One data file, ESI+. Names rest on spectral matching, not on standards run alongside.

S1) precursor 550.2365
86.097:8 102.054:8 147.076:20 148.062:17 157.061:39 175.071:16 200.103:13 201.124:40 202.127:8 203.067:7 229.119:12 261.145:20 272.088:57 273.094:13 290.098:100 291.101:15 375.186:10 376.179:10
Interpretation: C21H36N5O12+; most likely C21H35N5O12 as [M+H]+. No structure assigned. Estimated probability 1.00. RT 164 s.
Assigned peaks: 86.097 C5H12N+ | 102.054 C4H8NO2+ | 147.076 C5H11N2O3+ | 148.062 C6H6N5+ | 157.061 C6H9N2O3+ | 175.071 C6H11N2O4+ | 200.103 C8H14N3O3+ | 201.124 C9H17N2O3+ | 203.067 C7H11N2O5+ | 229.119 C10H17N2O4+ | 261.145 C11H21N2O5+ | 272.088 C10H14N3O6+ | 290.098 C10H16N3O7+

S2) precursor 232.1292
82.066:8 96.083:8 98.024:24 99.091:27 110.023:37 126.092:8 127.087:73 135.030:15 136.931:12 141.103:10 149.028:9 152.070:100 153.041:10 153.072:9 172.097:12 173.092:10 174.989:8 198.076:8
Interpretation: C9H18N3O4+; most likely C9H17N3O4 as [M+H]+. No structure assigned. Estimated probability 0.95. RT 59 s.
Candidates for C9H17N3O4 [M+H]+, with the chance of each: Asn-Val, CC(C)C(NC(=O)C(N)CC(N)=O)C(=O)O, p=11% | something else, p=89%
Assigned peaks: 82.066 C5H8N+ | 98.024 C4H4NO2+ | 99.091 C5H11N2+ | 110.023 C5H4NO2+ | 127.087 C6H11N2O+ | 141.103 C7H13N2O+ (C2H5NO3 lost) | 152.070 C8H10NO2+ (CH8N2O2 lost) | 172.097 C8H14NO3+ (CH4N2O lost) | 173.092 C7H13N2O3+ (C2H5NO lost)

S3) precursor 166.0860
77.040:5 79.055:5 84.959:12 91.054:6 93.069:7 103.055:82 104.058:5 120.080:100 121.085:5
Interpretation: Putatively Phenylalanine (C9H11NO2, [M+H]+): c1(CC(N)C(=O)O)ccccc1. RT 100 s.
Assigned peaks: 79.055 C6H7+ from *c1ccccc1 | 91.054 C7H7+ benzyl/tropylium | 103.055 C8H7+ (CH5NO2 lost) | 120.080 C8H10N+ phenylalanine immonium

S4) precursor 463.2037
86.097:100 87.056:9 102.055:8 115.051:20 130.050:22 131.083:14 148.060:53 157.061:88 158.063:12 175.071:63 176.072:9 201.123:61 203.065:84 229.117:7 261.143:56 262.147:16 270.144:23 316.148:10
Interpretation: C18H31N4O10+; most likely C18H30N4O10 as [M+H]+. No structure assigned. Estimated probability 0.99. RT 149 s.
Assigned peaks: 86.097 C5H12N+ | 87.056 C3H7N2O+ | 102.055 C4H8NO2+ | 115.051 C4H7N2O2+ | 130.050 C5H8NO3+ | 148.060 C5H10NO4+ | 157.061 C6H9N2O3+ | 175.071 C6H11N2O4+ | 201.123 C9H17N2O3+ | 203.065 C7H11N2O5+ | 261.143 C11H21N2O5+ | 270.144 C12H20N3O4+

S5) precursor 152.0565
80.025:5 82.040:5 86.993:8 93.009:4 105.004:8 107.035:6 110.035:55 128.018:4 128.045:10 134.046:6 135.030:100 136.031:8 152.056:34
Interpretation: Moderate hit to guanine, Nc1nc(=O)c2[nH]cnc2[nH]1; C5H5N5O as [M+H]+. The formula is firmer than the structure. RT 52 s.
Assigned peaks: 110.035 C4H4N3O+ (CH2N2 lost) | 134.046 C5H4N5+ (H2O lost) | 135.030 C5H3N4O+ (NH3 lost) | 152.056 precursor

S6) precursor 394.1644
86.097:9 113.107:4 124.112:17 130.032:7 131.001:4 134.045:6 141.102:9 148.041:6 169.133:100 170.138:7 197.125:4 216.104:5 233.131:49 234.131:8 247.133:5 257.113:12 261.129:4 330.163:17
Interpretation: C15H28N3O7S+; most likely C15H27N3O7S as [M+H]+. No structure assigned. Estimated probability 0.96. RT 110 s.
Candidates for C15H27N3O7S [M+H]+, with the chance of each: CC(C)CC(NC(=O)C(N)CCS(C)=O)C(=O)NC(CC(=O)O)C(=O)O (in silico), p=7% | CCC(C)C(NC(=O)C(N)CCS(C)=O)C(=O)NC(CC(=O)O)C(=O)O (in silico), p=6% | something else, p=87%
Assigned peaks: 86.097 C5H12N+ | 113.107 C6H13N2+ | 124.112 C8H14N+ | 130.032 C5H8NOS+ | 134.045 C4H8NO4+ | 141.102 C7H13N2O+ | 169.133 C9H17N2O+ | 233.131 C10H21N2O2S+ | 257.113 C11H17N2O5+

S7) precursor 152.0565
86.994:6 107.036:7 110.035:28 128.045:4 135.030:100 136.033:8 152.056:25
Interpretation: guanine, C5H5N5O, [M+H]+, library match (level 2). SMILES Nc1nc(=O)c2[nH]cnc2[nH]1 The isomer Isoguanine (Nc1nc(=O)[nH]c2nc[nH]c12) fits about as well. RT 75 s.
Assigned peaks: 110.035 C4H4N3O+ (CH2N2 lost) | 135.030 C5H3N4O+ (NH3 lost) | 152.056 precursor

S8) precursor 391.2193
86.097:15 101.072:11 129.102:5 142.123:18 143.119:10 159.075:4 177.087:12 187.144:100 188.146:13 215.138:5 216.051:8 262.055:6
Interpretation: C16H31N4O7+; most likely C16H30N4O7 as [M+H]+. No structure assigned. Estimated probability 0.97. RT 188 s.
Assigned peaks: 86.097 C5H12N+ | 101.072 C4H9N2O+ | 129.102 C6H13N2O+ | 142.123 C8H16NO+ | 143.119 C7H15N2O+ | 177.087 C6H13N2O4+ | 187.144 C9H19N2O2+ | 215.138 C10H19N2O3+ | 216.051 C8H10NO6+

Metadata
Source: Asparagopsis armata
MS platform: maXis
Preparation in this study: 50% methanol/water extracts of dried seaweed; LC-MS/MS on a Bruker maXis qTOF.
Material: seaweed thallus
Extract: 50% methanol/water
Project: Macroalgae samples from Kona, HI
